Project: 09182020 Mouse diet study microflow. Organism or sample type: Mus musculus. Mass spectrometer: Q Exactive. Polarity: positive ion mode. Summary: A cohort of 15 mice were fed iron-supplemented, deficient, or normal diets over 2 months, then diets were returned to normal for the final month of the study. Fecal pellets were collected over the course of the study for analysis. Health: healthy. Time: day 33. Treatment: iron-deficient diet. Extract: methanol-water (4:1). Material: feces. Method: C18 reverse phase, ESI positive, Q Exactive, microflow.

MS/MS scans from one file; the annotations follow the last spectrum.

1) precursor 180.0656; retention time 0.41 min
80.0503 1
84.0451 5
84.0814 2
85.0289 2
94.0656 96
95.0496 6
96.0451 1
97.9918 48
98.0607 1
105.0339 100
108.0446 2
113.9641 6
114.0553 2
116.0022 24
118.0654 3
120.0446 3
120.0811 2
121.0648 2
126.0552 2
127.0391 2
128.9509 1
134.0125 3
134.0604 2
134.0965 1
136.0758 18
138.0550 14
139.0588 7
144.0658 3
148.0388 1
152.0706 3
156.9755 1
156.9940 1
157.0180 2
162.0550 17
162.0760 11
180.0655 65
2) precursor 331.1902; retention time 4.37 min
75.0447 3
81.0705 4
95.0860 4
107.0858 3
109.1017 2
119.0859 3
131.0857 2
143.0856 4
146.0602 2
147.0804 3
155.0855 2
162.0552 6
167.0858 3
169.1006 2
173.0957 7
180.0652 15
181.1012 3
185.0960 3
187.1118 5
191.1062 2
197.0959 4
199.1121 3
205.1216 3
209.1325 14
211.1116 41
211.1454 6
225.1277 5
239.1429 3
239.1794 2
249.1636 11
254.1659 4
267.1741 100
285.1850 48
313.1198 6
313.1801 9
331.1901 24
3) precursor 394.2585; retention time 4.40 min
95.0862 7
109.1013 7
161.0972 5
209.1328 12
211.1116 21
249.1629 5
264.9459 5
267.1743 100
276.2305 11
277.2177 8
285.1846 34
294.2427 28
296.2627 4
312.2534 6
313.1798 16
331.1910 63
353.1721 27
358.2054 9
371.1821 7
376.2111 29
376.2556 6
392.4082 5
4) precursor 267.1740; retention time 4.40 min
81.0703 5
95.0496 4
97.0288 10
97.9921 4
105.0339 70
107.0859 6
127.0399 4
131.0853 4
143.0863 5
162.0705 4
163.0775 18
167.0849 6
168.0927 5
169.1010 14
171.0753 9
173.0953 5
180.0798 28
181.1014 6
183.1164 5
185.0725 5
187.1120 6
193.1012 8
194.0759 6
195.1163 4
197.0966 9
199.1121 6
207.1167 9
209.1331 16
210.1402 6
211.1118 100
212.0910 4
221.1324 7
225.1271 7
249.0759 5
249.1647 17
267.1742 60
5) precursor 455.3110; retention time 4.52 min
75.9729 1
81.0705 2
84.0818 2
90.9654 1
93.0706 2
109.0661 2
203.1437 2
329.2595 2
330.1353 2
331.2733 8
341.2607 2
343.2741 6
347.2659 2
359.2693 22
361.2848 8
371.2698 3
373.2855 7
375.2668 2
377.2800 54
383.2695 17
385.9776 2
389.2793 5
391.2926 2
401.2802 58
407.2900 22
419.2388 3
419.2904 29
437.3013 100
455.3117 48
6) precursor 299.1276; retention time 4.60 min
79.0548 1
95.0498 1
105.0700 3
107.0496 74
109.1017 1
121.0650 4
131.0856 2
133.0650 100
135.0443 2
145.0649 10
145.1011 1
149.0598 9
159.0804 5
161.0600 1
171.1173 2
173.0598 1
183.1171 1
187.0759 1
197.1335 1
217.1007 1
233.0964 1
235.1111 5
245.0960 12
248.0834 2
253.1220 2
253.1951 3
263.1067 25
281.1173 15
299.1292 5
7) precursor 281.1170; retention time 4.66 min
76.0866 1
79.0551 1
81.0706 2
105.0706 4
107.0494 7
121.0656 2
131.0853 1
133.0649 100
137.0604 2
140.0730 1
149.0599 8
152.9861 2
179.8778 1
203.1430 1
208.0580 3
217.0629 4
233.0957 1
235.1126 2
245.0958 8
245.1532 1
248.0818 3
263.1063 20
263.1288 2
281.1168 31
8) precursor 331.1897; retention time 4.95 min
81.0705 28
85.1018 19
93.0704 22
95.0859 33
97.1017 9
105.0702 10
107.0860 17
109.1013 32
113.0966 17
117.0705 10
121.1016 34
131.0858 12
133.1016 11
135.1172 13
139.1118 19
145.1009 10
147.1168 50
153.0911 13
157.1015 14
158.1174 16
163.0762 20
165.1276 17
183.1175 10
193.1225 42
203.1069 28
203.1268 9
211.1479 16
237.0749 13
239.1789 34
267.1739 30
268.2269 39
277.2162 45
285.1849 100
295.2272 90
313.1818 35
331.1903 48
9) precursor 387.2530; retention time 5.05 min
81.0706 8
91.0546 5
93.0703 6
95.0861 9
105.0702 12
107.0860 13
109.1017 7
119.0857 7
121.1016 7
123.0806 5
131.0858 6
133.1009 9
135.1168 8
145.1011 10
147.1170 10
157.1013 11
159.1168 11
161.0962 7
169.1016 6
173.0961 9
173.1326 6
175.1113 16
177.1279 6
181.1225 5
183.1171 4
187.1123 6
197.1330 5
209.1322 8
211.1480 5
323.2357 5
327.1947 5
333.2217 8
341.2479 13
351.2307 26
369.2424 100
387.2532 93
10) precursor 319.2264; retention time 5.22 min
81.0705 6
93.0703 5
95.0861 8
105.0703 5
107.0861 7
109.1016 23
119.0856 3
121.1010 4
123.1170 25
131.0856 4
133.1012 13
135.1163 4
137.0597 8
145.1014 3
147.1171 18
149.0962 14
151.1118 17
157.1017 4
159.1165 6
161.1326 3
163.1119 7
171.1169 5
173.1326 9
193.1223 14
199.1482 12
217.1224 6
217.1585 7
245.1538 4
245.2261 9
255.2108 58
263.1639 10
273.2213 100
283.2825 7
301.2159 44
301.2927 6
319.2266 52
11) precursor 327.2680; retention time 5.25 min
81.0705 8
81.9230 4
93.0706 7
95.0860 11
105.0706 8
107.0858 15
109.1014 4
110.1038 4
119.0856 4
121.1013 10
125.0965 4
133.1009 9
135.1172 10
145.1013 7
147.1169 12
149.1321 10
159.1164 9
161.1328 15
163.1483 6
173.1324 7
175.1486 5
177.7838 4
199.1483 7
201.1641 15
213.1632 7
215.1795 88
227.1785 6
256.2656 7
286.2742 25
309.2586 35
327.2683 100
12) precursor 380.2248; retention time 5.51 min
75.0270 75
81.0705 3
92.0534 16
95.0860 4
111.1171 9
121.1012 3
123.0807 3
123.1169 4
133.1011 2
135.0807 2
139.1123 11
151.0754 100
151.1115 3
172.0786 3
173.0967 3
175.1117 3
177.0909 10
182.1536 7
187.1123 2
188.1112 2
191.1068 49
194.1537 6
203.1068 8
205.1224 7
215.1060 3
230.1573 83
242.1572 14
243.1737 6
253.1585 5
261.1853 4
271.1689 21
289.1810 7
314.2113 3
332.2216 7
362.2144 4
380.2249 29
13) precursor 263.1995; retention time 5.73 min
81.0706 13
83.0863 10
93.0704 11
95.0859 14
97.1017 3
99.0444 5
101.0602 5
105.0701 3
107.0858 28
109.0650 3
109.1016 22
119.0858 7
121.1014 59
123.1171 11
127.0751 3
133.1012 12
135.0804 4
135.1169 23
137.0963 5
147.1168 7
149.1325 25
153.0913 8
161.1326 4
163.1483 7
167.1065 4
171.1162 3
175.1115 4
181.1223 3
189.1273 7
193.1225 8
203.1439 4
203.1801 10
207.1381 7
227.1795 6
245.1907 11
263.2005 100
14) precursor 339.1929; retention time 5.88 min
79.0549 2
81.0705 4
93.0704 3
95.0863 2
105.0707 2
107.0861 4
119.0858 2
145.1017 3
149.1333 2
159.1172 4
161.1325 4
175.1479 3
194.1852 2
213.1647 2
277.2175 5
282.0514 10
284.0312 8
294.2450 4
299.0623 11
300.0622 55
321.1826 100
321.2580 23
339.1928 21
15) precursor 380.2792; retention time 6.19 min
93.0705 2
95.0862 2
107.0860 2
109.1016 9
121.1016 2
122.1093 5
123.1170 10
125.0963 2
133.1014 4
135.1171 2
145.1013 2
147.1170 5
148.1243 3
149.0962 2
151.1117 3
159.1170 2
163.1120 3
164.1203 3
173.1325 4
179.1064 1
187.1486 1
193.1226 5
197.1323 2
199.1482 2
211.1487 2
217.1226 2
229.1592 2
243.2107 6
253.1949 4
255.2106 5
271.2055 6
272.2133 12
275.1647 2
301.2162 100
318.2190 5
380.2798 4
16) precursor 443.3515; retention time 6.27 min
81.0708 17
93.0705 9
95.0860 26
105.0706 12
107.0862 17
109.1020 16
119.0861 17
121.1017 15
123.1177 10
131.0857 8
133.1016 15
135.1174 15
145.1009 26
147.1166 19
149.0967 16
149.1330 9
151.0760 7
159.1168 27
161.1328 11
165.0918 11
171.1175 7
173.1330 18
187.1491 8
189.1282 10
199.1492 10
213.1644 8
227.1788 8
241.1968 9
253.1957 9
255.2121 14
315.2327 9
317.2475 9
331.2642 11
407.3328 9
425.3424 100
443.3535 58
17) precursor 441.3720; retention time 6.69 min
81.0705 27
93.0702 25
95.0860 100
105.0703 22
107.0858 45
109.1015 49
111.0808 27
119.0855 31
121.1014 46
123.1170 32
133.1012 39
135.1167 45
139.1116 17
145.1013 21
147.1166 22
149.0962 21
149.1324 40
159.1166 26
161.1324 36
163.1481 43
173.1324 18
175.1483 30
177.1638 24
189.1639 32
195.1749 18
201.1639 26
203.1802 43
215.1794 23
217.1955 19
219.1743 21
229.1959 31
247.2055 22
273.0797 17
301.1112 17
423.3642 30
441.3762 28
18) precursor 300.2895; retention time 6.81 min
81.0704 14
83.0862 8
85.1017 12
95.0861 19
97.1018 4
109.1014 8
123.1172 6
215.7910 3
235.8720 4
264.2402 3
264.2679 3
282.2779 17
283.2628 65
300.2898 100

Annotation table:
1 (180.0656): C9H10NO3+; most likely C9H9NO3 as [M+H]+. No structure assigned. Likely class: Benzene and substituted derivatives.
Peaks:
84.0451 C4H6NO+
94.0656 C6H8N+
95.0496 C6H7O+
105.0339 C7H5O+
136.0758 C8H10NO+
138.0550 C7H8NO2+
162.0550 C9H8NO2+
180.0655 precursor
Candidates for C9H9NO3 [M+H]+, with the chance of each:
4-Acetamidobenzoic acid, CC(=O)Nc1ccc(C(=O)O)cc1 0.39
Hippuric acid, O=C(O)CNC(=O)c1ccccc1 0.05
other 0.56
2 (331.1902): Composition C20H27O4+; not identified further. Likely class: Prenol lipids.
Peaks:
81.0705 C6H9+
95.0860 C7H11+
173.0957 C12H13O+
187.1118 C13H15O+
197.0959 C14H13O+
209.1325 C16H17+
211.1116 C15H15O+
225.1277 C16H17O+
249.1636 C19H21+
267.1741 C19H23O+
285.1850 C19H25O2+
313.1801 C20H25O3+
331.1901 precursor
3 (394.2585): Composition C22H36NO5+; not identified further.
Peaks:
95.0862 C7H11+
109.1013 C8H13+
161.0972 C11H13O+
209.1328 C16H17+
211.1116 C15H15O+
267.1743 C19H23O+
285.1846 C19H25O2+
294.2427 C18H32NO2+
312.2534 C18H34NO3+
313.1798 C20H25O3+
331.1910 C20H27O4+
4 (267.1740): Composition C19H23O+; not identified further.
Peaks:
81.0703 C6H9+
105.0339 C7H5O+
107.0859 C8H11+
131.0853 C10H11+
143.0863 C11H11+
167.0849 C13H11+
169.1010 C13H13+
181.1014 C14H13+
183.1164 C14H15+
187.1120 C13H15O+
193.1012 C15H13+
197.0966 C14H13O+
199.1121 C14H15O+
207.1167 C16H15+
209.1331 C16H17+
211.1118 C15H15O+
221.1324 C17H17+
225.1271 C16H17O+
249.1647 C19H21+
267.1742 precursor
5 (455.3110): C24H43N2O6+; most likely C24H42N2O6 as [M+H]+. No structure assigned.
Peaks:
343.2741 C22H35N2O+
359.2693 C22H35N2O2+
361.2848 C22H37N2O2+
373.2855 C23H37N2O2+
377.2800 C22H37N2O3+
383.2695 C24H35N2O2+
389.2793 C23H37N2O3+
401.2802 C24H37N2O3+
407.2900 C23H39N2O4+
419.2904 C24H39N2O4+
437.3013 C24H41N2O5+
455.3117 precursor
6 (299.1276): Putatively Enterolactone (C18H18O4, [M+H]+): O=C1OCC(Cc2cccc(O)c2)C1Cc1cccc(O)c1. Belongs to Furanoid lignans.
Peaks:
79.0548 C6H7+
105.0700 C8H9+
107.0496 C7H7O+ from *Cc1cccc(O)c1
121.0650 C8H9O+
133.0650 C9H9O+
135.0443 C8H7O2+
145.0649 C10H9O+
149.0598 C9H9O2+
159.0804 C11H11O+
161.0600 C10H9O2+
173.0598 C11H9O2+
187.0759 C12H11O2+
217.1007 C17H13+
233.0964 C17H13O+
235.1111 C17H15O+
245.0960 C18H13O+
253.1220 C17H17O2+
263.1067 C18H15O2+
281.1173 C18H17O3+
299.1292 precursor
7 (281.1170): Composition C18H17O3+; not identified further. Likely class: Furanoid lignans. May be an in-source fragment of 6.
Peaks:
105.0706 C8H9+
107.0494 C7H7O+
133.0649 C9H9O+
149.0599 C9H9O2+
245.0958 C18H13O+
263.1063 C18H15O2+
281.1168 precursor
8 (331.1897): Composition C20H27O4+; not identified further.
Peaks:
81.0705 C6H9+
85.1018 C6H13+
93.0704 C7H9+
95.0859 C7H11+
97.1017 C7H13+
105.0702 C8H9+
107.0860 C8H11+
109.1013 C8H13+
113.0966 C7H13O+
117.0705 C9H9+
131.0858 C10H11+
133.1016 C10H13+
139.1118 C9H15O+
145.1009 C11H13+
147.1168 C11H15+
153.0911 C9H13O2+
157.1015 C12H13+
163.0762 C10H11O2+
165.1276 C11H17O+
183.1175 C14H15+
193.1225 C12H17O2+
203.1069 C13H15O2+
211.1479 C16H19+
239.1789 C18H23+
267.1739 C19H23O+
285.1849 C19H25O2+
331.1903 precursor
Candidates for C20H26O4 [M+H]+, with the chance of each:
CC(C(=O)O)c1ccc2c(c1)CCC1C(C)(C(=O)O)CCCC21C 0.13
other 0.87
9 (387.2530): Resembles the [M+H-H2O]+ spectrum of Gitoxigenin (CC12CCC(O)CC1CCC1C2CCC2(C)C(C3=CC(=O)OC3)C(O)CC12O, m/z 373.2373); the precursor differs by +CH2. Ion formula C24H35O4+. The link is tentative.
Peaks:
81.0706 C6H9+
91.0546 C7H7+
93.0703 C7H9+
95.0861 C7H11+
105.0702 C8H9+
107.0860 C8H11+
109.1017 C8H13+
119.0857 C9H11+
123.0806 C8H11O+
131.0858 C10H11+
133.1009 C10H13+
145.1011 C11H13+
147.1170 C11H15+
157.1013 C12H13+
159.1168 C12H15+
169.1016 C13H13+
173.1326 C13H17+
183.1171 C14H15+
197.1330 C15H17+
209.1322 C16H17+
211.1480 C16H19+
333.2217 C24H29O+
369.2424 C24H33O3+
387.2532 precursor
10 (319.2264): Composition C20H31O3+; not identified further. Likely class: Prenol lipids.
Peaks:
81.0705 C6H9+
93.0703 C7H9+
95.0861 C7H11+
105.0703 C8H9+
107.0861 C8H11+
109.1016 C8H13+
123.1170 C9H15+
131.0856 C10H11+
133.1012 C10H13+
137.0597 C8H9O2+
147.1171 C11H15+
149.0962 C10H13O+
151.1118 C10H15O+
159.1165 C12H15+
163.1119 C11H15O+
171.1169 C13H15+
173.1326 C13H17+
193.1223 C12H17O2+
199.1482 C15H19+
217.1224 C14H17O2+
217.1585 C15H21O+
245.2261 C18H29+
255.2108 C19H27+
263.1639 C16H23O3+
273.2213 C19H29O+
301.2159 C20H29O2+
319.2266 precursor
11 (327.2680): Composition C23H35O+; not identified further. Likely class: Steroids and steroid derivatives.
Peaks:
81.0705 C6H9+
93.0706 C7H9+
95.0860 C7H11+
105.0706 C8H9+
107.0858 C8H11+
109.1014 C8H13+
119.0856 C9H11+
125.0965 C8H13O+
133.1009 C10H13+
145.1013 C11H13+
147.1169 C11H15+
149.1321 C11H17+
159.1164 C12H15+
161.1328 C12H17+
163.1483 C12H19+
173.1324 C13H17+
175.1486 C13H19+
199.1483 C15H19+
201.1641 C15H21+
213.1632 C16H21+
215.1795 C16H23+
309.2586 C23H33+
327.2683 precursor
12 (380.2248): C21H34NO3S+; most likely C21H33NO3S as [M+H]+. No structure assigned. Likely class: Benzopyrans.
Peaks:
75.0270 C3H7S+
92.0534 C3H10NS+
95.0860 C7H11+
111.1171 C8H15+
139.1123 C9H15O+
151.0754 C9H11O2+
177.0909 C11H13O2+
182.1536 C11H20NO+
191.1068 C12H15O2+
194.1537 C12H20NO+
203.1068 C13H15O2+
205.1224 C13H17O2+
230.1573 C12H24NOS+
242.1572 C13H24NOS+
243.1737 C17H23O+
253.1585 C18H21O+
261.1853 C17H25O2+
271.1689 C18H23O2+
289.1810 C18H25O3+
332.2216 C20H30NO3+
380.2249 precursor
Candidates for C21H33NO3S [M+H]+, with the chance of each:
CSCCNC(=O)C(C)CCCC1(C)CCc2cc(O)c(C)c(C)c2O1 (in silico) 0.21
other 0.79
13 (263.1995): Composition C17H27O2+; not identified further.
Peaks:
81.0706 C6H9+
83.0863 C6H11+
93.0704 C7H9+
95.0859 C7H11+
97.1017 C7H13+
99.0444 C5H7O2+
101.0602 C5H9O2+
105.0701 C8H9+
107.0858 C8H11+
109.0650 C7H9O+
109.1016 C8H13+
119.0858 C9H11+
123.1171 C9H15+
127.0751 C7H11O2+
133.1012 C10H13+
135.0804 C9H11O+
137.0963 C9H13O+
147.1168 C11H15+
149.1325 C11H17+
153.0913 C9H13O2+
161.1326 C12H17+
163.1483 C12H19+
167.1065 C10H15O2+
175.1115 C12H15O+
181.1223 C11H17O2+
189.1273 C13H17O+
193.1225 C12H17O2+
203.1439 C14H19O+
203.1801 C15H23+
207.1381 C13H19O2+
227.1795 C17H23+
245.1907 C17H25O+
263.2005 precursor
14 (339.1929): C20H28NaO3+; most likely C20H28O3 as [M+Na]+. No structure assigned.
Peaks:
321.1826 C20H26NaO2+
339.1928 precursor
Candidates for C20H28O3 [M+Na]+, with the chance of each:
CC(C)(O)c1ccc2c(c1)CCC1C(C)(C(=O)O)CCCC21C 0.10
CC(C)c1ccc2c(c1)C(O)CC1C(C)(C(=O)O)CCCC21C 0.05
other 0.85
15 (380.2792): Composition C22H38NO4+; not identified further. Likely class: Prenol lipids.
Peaks:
109.1016 C8H13+
123.1170 C9H15+
133.1014 C10H13+
147.1170 C11H15+
193.1226 C12H17O2+
243.2107 C18H27+
253.1949 C19H25+
255.2106 C19H27+
271.2055 C19H27O+
272.2133 C19H28O+•
301.2162 C20H29O2+
380.2798 precursor
16 (443.3515): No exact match. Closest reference: Latimerol, CC(CCCC(CO)CO)C1CCC2C3C(O)CC4CC(O)CCC4(C)C3CC(O)C12C ([M+H-2H2O]+ 417.3363), shifted by +26.0157 (+C2H2). Ion formula C29H47O3+. Most simply C2H2 more (two carbons and a double bond), position undetermined. The formula is firmer than the structure.
Peaks:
95.0860 C7H11+
105.0706 C8H9+
107.0862 C8H11+
109.1020 C8H13+
119.0861 C9H11+
123.1177 C9H15+
131.0857 C10H11+
133.1016 C10H13+
145.1009 C11H13+
147.1166 C11H15+
149.1330 C11H17+
159.1168 C12H15+
161.1328 C12H17+
171.1175 C13H15+
173.1330 C13H17+
187.1491 C14H19+
199.1492 C15H19+
213.1644 C16H21+
227.1788 C17H23+
253.1957 C19H25+
317.2475 C21H33O2+
331.2642 C22H35O2+
425.3424 C29H45O2+
443.3535 precursor
17 (441.3720): Composition C30H49O2+; not identified further. Likely class: Prenol lipids.
Peaks:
81.0705 C6H9+
93.0702 C7H9+
95.0860 C7H11+
105.0703 C8H9+
107.0858 C8H11+
109.1015 C8H13+
111.0808 C7H11O+
119.0855 C9H11+
123.1170 C9H15+
133.1012 C10H13+
139.1116 C9H15O+
145.1013 C11H13+
147.1166 C11H15+
149.0962 C10H13O+
149.1324 C11H17+
159.1166 C12H15+
161.1324 C12H17+
163.1481 C12H19+
173.1324 C13H17+
175.1483 C13H19+
177.1638 C13H21+
189.1639 C14H21+
195.1749 C13H23O+
201.1639 C15H21+
203.1802 C15H23+
215.1794 C16H23+
217.1955 C16H25+
219.1743 C15H23O+
229.1959 C17H25+
247.2055 C17H27O+
441.3762 precursor
18 (300.2895): Composition C18H38NO2+; not identified further. Likely class: Organonitrogen compounds.
Peaks:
81.0704 C6H9+
83.0862 C6H11+
85.1017 C6H13+
95.0861 C7H11+
97.1018 C7H13+
109.1014 C8H13+
123.1172 C9H15+
283.2628 C18H35O2+
300.2898 precursor
